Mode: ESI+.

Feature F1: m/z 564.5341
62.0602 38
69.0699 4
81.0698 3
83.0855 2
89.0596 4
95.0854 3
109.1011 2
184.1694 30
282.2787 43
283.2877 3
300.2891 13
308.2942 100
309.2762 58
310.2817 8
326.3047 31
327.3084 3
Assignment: Ion C36H70NO3+, likely [M+H]+ of C36H69NO3; structure open. Class: Fatty Acyls. Estimated probability 0.98. Retention time: 514 s.
Assigned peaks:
- 62.0602 = C2H8NO+
- 184.1694 = C11H22NO+
- 282.2787 = C18H36NO+
- 300.2891 = C18H38NO2+
- 308.2942 = C20H38NO+
- 326.3047 = C20H40NO2+
Chance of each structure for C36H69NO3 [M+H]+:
- CCCCCCCCC=CCCCCCCCC(=O)OCCNC(=O)CCCCCCCCCCCCCCC (in silico), p=0.11
- N-hexadecanoyl-N-(2-hydroxyethyl)octadec-9-enamide, CCCCCCCCC=CCCCCCCCC(=O)N(CCO)C(=O)CCCCCCCCCCCCCCC, p=0.08
- not listed, p=0.81

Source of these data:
Species: Alternaria
Instrument: Q Exactive
Preparation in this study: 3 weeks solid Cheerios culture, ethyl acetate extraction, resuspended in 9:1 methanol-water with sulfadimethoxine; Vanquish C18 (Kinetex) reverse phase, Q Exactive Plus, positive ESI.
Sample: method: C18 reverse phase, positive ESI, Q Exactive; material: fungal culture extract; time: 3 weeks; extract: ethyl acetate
Project: Chemical and Genetic Fungal Diversity
Keywords: LCMS, ALTERNARIA
